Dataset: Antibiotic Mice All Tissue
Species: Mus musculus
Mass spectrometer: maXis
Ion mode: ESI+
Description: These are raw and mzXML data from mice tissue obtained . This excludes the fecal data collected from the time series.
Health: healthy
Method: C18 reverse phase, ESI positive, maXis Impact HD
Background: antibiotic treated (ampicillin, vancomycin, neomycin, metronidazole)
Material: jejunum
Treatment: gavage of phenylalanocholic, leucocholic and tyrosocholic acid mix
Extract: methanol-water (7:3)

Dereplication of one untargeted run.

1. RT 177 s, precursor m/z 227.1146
pic 110.0721 intensité 999 C5H8N3+
pic 93.0453 intensité 440 C5H5N2+
pic 83.0625 intensité 290
pic 94.0494 intensité 103
pic 81.0440 intensité 87 C4H5N2+
pic 111.0745 intensité 54
pic 181.0966 intensité 54
pic 103.0523 intensité 51
pic 95.0610 intensité 46 C5H7N2+
pic 167.0891 intensité 41
-> Likely formula C9H14N4O3 ([M+H]+, ion C9H15N4O3+).
Ranked candidates for C9H14N4O3 [M+H]+: CC(NC(=O)C(N)Cc1cnc[nH]1)C(=O)O, p=0.40; Alanylhistidine, CC(N)C(=O)NC(Cc1cnc[nH]1)C(=O)O, p=0.03; something else, p=0.57

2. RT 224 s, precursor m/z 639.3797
pic 342.1693 intensité 999
pic 245.1147 intensité 413
pic 343.1743 intensité 227
pic 214.1216 intensité 190 C14H16NO+
pic 227.1767 intensité 155
pic 217.1189 intensité 132
pic 413.2051 intensité 130 C18H29N4O7+
pic 169.0987 intensité 117 C8H13N2O2+
pic 199.1848 intensité 96
pic 141.1016 intensité 85 C7H13N2O+
pic 311.1815 intensité 84
pic 183.1529 intensité 80
pic 246.1176 intensité 66
pic 414.2124 intensité 57 C20H32NO8+
pic 195.1167 intensité 52 C15H15+
pic 344.1782 intensité 50
pic 310.1787 intensité 46
pic 424.2564 intensité 42
pic 159.1166 intensité 41 C12H15+
-> Likely formula C30H50N6O9 ([M+H]+, ion C30H51N6O9+). Class: Polypeptides.

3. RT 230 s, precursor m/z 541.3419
pic 244.1320 intensité 999
pic 147.0790 intensité 309
pic 157.1361 intensité 190
pic 185.1306 intensité 185 C14H17+
pic 245.1346 intensité 129
pic 227.1079 intensité 56
-> Ion formula C25H45N6O7+; adduct and structure open.

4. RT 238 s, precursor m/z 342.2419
pic 229.1551 intensité 999 C11H21N2O3+
pic 86.0989 intensité 404
pic 230.1598 intensité 195
pic 183.1494 intensité 176 C10H19N2O+
pic 116.0741 intensité 105
pic 98.0656 intensité 96
pic 220.1440 intensité 66
pic 183.1129 intensité 63 C9H15N2O2+
pic 108.0763 intensité 59
pic 84.0671 intensité 56
pic 211.1421 intensité 47 C11H19N2O2+
-> [M+H]+ of C17H31N3O4: diprotin A, CCC(C)C(N)C(=O)N1CCCC1C(=O)NC(C(=O)O)C(C)CC, or an isomer much like it.
Ranked candidates for C17H31N3O4 [M+H]+: diprotin A, CCC(C)C(N)C(=O)N1CCCC1C(=O)NC(C(=O)O)C(C)CC, p=0.19; Leu-Pro-Ile, CCC(C)C(NC(=O)C1CCCN1C(=O)C(N)CC(C)C)C(=O)O, p=0.07; Ile-Pro-Leu, CCC(C)C(N)C(=O)N1CCCC1C(=O)NC(CC(C)C)C(=O)O, p=0.06; Leu-Pro-Leu, CC(C)CC(N)C(=O)N1CCCC1C(=O)NC(CC(C)C)C(=O)O, p=0.05; something else, p=0.63

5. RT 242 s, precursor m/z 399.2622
pic 143.1182 intensité 999 C7H15N2O+
pic 116.0732 intensité 487
pic 229.1579 intensité 182 C16H21O+
pic 171.1110 intensité 117 C8H15N2O2+
pic 86.1015 intensité 87
pic 159.0939 intensité 83
pic 234.1487 intensité 71 C14H20NO2+
pic 211.1423 intensité 66
pic 148.0787 intensité 60
pic 157.1386 intensité 51
pic 87.0989 intensité 50
pic 192.1025 intensité 47 C11H14NO2+
pic 211.1030 intensité 47 C5H15N4O5+
pic 183.1013 intensité 45 C10H15O3+
pic 176.1054 intensité 41
pic 115.0906 intensité 40
-> Likely formula C19H34N4O5 ([M+H]+, ion C19H35N4O5+).

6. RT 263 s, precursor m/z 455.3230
pic 199.1815 intensité 999 C11H23N2O+
pic 229.1531 intensité 844 C11H21N2O3+
pic 86.0975 intensité 629 C5H12N+
pic 227.1764 intensité 521 C12H23N2O2+
pic 116.0697 intensité 293 C5H10NO2+
pic 200.1856 intensité 147
pic 230.1528 intensité 142 C15H20NO+
pic 157.0952 intensité 97
pic 84.0831 intensité 95
pic 110.0718 intensité 93 C5H8N3+
pic 200.1473 intensité 78
pic 285.1324 intensité 73
pic 136.0710 intensité 71 C3H10N3O3+
pic 173.1285 intensité 71 C8H17N2O2+
pic 203.1098 intensité 67
pic 130.0656 intensité 63 C9H8N+
pic 192.1060 intensité 61
pic 185.1697 intensité 60
pic 213.1310 intensité 56
pic 278.1233 intensité 55
pic 84.0470 intensité 54
pic 195.0751 intensité 54 C9H11N2O3+
pic 339.0925 intensité 54
pic 110.0314 intensité 51
pic 132.0801 intensité 50 C9H10N+
pic 173.0889 intensité 50
pic 253.0955 intensité 50
pic 324.1990 intensité 49
pic 380.1605 intensité 49
pic 99.0819 intensité 46 C6H11O+
pic 256.1687 intensité 46
pic 148.1153 intensité 45
pic 342.2364 intensité 45 C17H32N3O4+
pic 171.1922 intensité 43
pic 249.1003 intensité 43
pic 155.0784 intensité 42
-> Likely formula C23H42N4O5 ([M+H]+, ion C23H43N4O5+).

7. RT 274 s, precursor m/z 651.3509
pic 263.1384 intensité 999 C14H19N2O3+
pic 276.1339 intensité 718 C14H18N3O3+
pic 248.1370 intensité 710
pic 389.2171 intensité 415
pic 231.1111 intensité 268
pic 258.1183 intensité 189 C9H16N5O4+
pic 264.1413 intensité 157
pic 371.2075 intensité 152
pic 277.1364 intensité 125
pic 376.2246 intensité 118
pic 372.1982 intensité 116
pic 462.2568 intensité 115
pic 390.2183 intensité 95
pic 186.0897 intensité 94
pic 259.1071 intensité 92 C14H15N2O3+
pic 211.1404 intensité 84 C6H19N4O4+
pic 249.1362 intensité 83
pic 217.1335 intensité 74 C13H17N2O+
pic 86.0979 intensité 62 C5H12N+
pic 136.0769 intensité 62 C8H10NO+
pic 230.1273 intensité 60
pic 183.1444 intensité 55
pic 426.2016 intensité 55
pic 227.1734 intensité 55 C12H23N2O2+
pic 377.2281 intensité 54
pic 337.2560 intensité 54
pic 245.1269 intensité 52
pic 634.3600 intensité 52
pic 213.1222 intensité 51 C10H17N2O3+
pic 233.1646 intensité 47 C14H21N2O+
pic 120.0813 intensité 47 C8H10N+
pic 326.1796 intensité 43
pic 373.1795 intensité 42
pic 244.1283 intensité 41 C10H18N3O4+
-> Likely formula C34H46N6O7 ([M+H]+, ion C34H47N6O7+).

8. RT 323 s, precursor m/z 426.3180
pic 355.2605 intensité 999 C24H35O2+
pic 356.2622 intensité 235
pic 213.1608 intensité 184
pic 145.0992 intensité 154
pic 245.1543 intensité 140
pic 227.1757 intensité 128
pic 199.1458 intensité 120 C15H19+
pic 147.1147 intensité 103
pic 159.1148 intensité 85
pic 209.1315 intensité 82 C16H17+
pic 185.1331 intensité 77 C14H17+
pic 227.1435 intensité 74 C16H19O+
pic 107.0851 intensité 69 C8H11+
pic 161.1302 intensité 68
pic 254.2032 intensité 67
pic 215.1754 intensité 64
pic 247.1620 intensité 63
pic 337.2490 intensité 59 C24H33O+
pic 273.1835 intensité 56
pic 241.1917 intensité 55
pic 261.1852 intensité 55
pic 157.0985 intensité 54
pic 255.2058 intensité 53
pic 187.1505 intensité 48
pic 110.0747 intensité 45
pic 201.1655 intensité 45 C15H21+
pic 105.0697 intensité 45 C8H9+
pic 207.1336 intensité 43
pic 173.1304 intensité 43 C13H17+
pic 319.2412 intensité 43
pic 211.1487 intensité 42 C16H19+
pic 373.2686 intensité 41
-> [M+NH4]+ of C24H40O5: cholic acid, CC(CCC(=O)O)C1CCC2C3C(O)CC4CC(O)CCC4(C)C3CC(O)C12C, or an isomer much like it. Class: Steroids and steroid derivatives.
Ranked candidates for C24H40O5 [M+NH4]+: cholic acid, CC(CCC(=O)O)C1CCC2C3C(O)CC4CC(O)CCC4(C)C3CC(O)C12C, p=0.44; Muricholic acid, CC(CCC(=O)O)C1CCC2C3C(O)C(O)C4CC(O)CCC4(C)C3CCC12C, p=0.10; CC(CCC(=O)O)C1C(O)CC2C3C(O)CC4CCCCC4(C)C3CC(O)C21C, p=0.07; CC(CCC(=O)O)C1CC(O)C2C3CCC4CC(O)CCC4(C)C3C(O)CC12C, p=0.05; 1,3,12-Trihydroxycholan-24-oic acid, CC(CCC(=O)O)C1CCC2C3CCC4CC(O)CC(O)C4(C)C3CC(O)C12C, p=0.04; something else, p=0.30

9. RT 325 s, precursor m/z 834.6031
pic 373.2703 intensité 999 C24H37O3+
pic 355.2597 intensité 829 C24H35O2+
pic 426.3150 intensité 375 C31H40N+
pic 374.2714 intensité 359
pic 391.2835 intensité 222 C24H39O4+
pic 356.2596 intensité 193 C23H34NO2+
pic 427.3193 intensité 131
pic 431.2701 intensité 57 C33H35+
pic 392.2939 intensité 47 C27H38NO+
pic 375.2749 intensité 47
pic 244.1244 intensité 44
-> Ion formula C48H84NO10+; adduct and structure open.

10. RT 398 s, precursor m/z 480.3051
pic 339.2908 intensité 999 C21H39O3+
pic 340.2935 intensité 268
pic 308.2914 intensité 187 C20H38NO+
pic 135.1164 intensité 170 C10H15+
pic 95.0847 intensité 133 C7H11+
pic 149.1311 intensité 108 C11H17+
pic 121.1022 intensité 106 C9H13+
pic 109.1006 intensité 94 C8H13+
pic 97.1027 intensité 90 C7H13+
pic 107.0860 intensité 83 C8H11+
pic 97.0660 intensité 68 C6H9O+
pic 93.0710 intensité 60 C7H9+
pic 111.1165 intensité 57 C8H15+
pic 81.0709 intensité 49 C6H9+
pic 139.1091 intensité 47
pic 313.2767 intensité 43
pic 265.2446 intensité 40
-> Likely formula C23H46NO7P ([M+H]+, ion C23H47NO7P+).

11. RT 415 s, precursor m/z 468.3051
pic 327.2859 intensité 999 C20H39O3+
pic 296.2912 intensité 257 C19H38NO+
pic 328.2914 intensité 230
pic 293.2999 intensité 148
pic 98.9840 intensité 93 H4O4P+
pic 95.0857 intensité 81 C7H11+
pic 155.0102 intensité 60 C3H8O5P+
pic 169.0255 intensité 51 C4H10O5P+
pic 173.0204 intensité 48 C3H10O6P+
pic 271.2612 intensité 48 C17H35O2+
pic 112.9985 intensité 47 CH6O4P+
pic 297.2953 intensité 44
pic 292.2959 intensité 43
-> Ion formula C22H47NO7P+; adduct and structure open.

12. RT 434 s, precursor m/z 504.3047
pic 184.0720 intensité 999
pic 461.2616 intensité 936 C21H43NaO7P+
pic 341.3021 intensité 639 C21H41O3+
pic 195.0024 intensité 470 C3H9NaO6P+
pic 462.2674 intensité 206
pic 443.2540 intensité 181 C21H41NaO6P+
pic 120.9650 intensité 167
pic 308.9447 intensité 152
pic 342.3054 intensité 135
pic 477.2261 intensité 114
pic 364.9708 intensité 76
pic 176.9931 intensité 69
pic 190.9622 intensité 67
pic 444.2587 intensité 66
pic 478.2349 intensité 64
pic 185.0795 intensité 62
pic 463.2614 intensité 55
pic 95.0889 intensité 53
pic 187.1423 intensité 50
pic 421.2008 intensité 50
pic 164.0051 intensité 48
pic 136.9313 intensité 47
pic 228.9771 intensité 44
pic 290.9376 intensité 42
pic 104.1104 intensité 41
-> Ion formula C23H48NNaO7P+; adduct and structure open.

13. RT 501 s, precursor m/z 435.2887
pic 113.0002 intensité 999 CH6O4P+
pic 169.0262 intensité 762 C4H10O5P+
pic 136.0759 intensité 626
pic 179.0724 intensité 334
pic 137.0601 intensité 306 C8H9O2+
pic 119.0485 intensité 75 C8H7O+
pic 196.0966 intensité 65
pic 147.0427 intensité 65 C9H7O2+
pic 93.0706 intensité 40 C7H9+
-> Ion formula C22H44O6P+; adduct and structure open. Another ion of the same compound would help confirm this.

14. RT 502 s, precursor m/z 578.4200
pic 184.0742 intensité 999
pic 104.1092 intensité 239
pic 185.0763 intensité 113
pic 578.4188 intensité 76 precursor
pic 258.1086 intensité 40 C8H21NO6P+
-> Lipid LPC 22:1 (C30H60NO7P, [M+H]+); chains and positions are not fixed.

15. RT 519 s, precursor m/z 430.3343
pic 120.0817 intensité 999 C8H10N+
pic 166.0845 intensité 258 C9H12NO2+
pic 121.0832 intensité 119
pic 428.3421 intensité 51
pic 131.0522 intensité 45
pic 103.0514 intensité 43
-> Likely formula C27H43NO3 ([M+H]+, ion C27H44NO3+).

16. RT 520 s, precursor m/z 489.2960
pic 489.2955 intensité 999 precursor
pic 148.9978 intensité 600 C2H7NaO4P+
pic 341.3047 intensité 493 C21H41O3+
pic 223.0332 intensité 248
pic 342.3029 intensité 143
pic 381.2950 intensité 126 C21H42NaO4+
pic 176.9926 intensité 71
pic 382.2990 intensité 57
pic 443.2522 intensité 52 C21H41NaO6P+
pic 471.2858 intensité 50 C23H45NaO6P+
pic 120.0825 intensité 44
pic 109.1042 intensité 37
pic 343.3070 intensité 35
pic 461.2675 intensité 28 C21H43NaO7P+
pic 224.0355 intensité 26
-> Likely formula C23H47O7P ([M+Na]+, ion C23H47NaO7P+).
Ranked candidates for C23H47O7P [M+Na]+: CCCCCCCCCCCCCCCCCC(=O)OCC(O)COP(=O)(O)OCC (in silico), p=0.15; CCCCCCCCCCCCCCCCCC(=O)OCC(O)COP(=O)(OC)OC (in silico), p=0.03; something else, p=0.82

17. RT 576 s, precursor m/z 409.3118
pic 151.0769 intensité 999 C9H11O2+
pic 191.1067 intensité 459 C12H15O2+
pic 95.0857 intensité 201 C7H11+
pic 189.0898 intensité 192 C12H13O2+
pic 165.0912 intensité 171 C10H13O2+
pic 109.1037 intensité 130
pic 190.0948 intensité 129
pic 203.1057 intensité 124 C13H15O2+
pic 135.1172 intensité 117 C10H15+
pic 231.1396 intensité 110 C15H19O2+
pic 107.0868 intensité 100 C8H11+
pic 217.1203 intensité 97 C14H17O2+
pic 205.1202 intensité 95 C13H17O2+
pic 152.0798 intensité 95
pic 150.0652 intensité 93
pic 173.0962 intensité 82 C12H13O+
pic 175.0748 intensité 82 C11H11O2+
pic 135.0831 intensité 76
pic 177.0911 intensité 76 C11H13O2+
pic 93.0713 intensité 71 C7H9+
pic 179.0946 intensité 68
pic 193.1266 intensité 61
pic 163.1121 intensité 60 C11H15O+
pic 122.0719 intensité 58
pic 96.0888 intensité 50
pic 229.1237 intensité 50 C15H17O2+
pic 137.0606 intensité 46 C8H9O2+
pic 137.1350 intensité 46
pic 206.1268 intensité 43
pic 163.1451 intensité 40
-> Ion formula C28H41O2+; adduct and structure open.
Ranked candidates for C28H42O3 [M+H-H2O]+: 13'-Hydroxy-gamma-tocotrienol, CC(=CCCC(C)=CCCC(C)=CCCC1(C)CCc2cc(O)c(C)c(C)c2O1)CO, p=0.12; something else, p=0.88
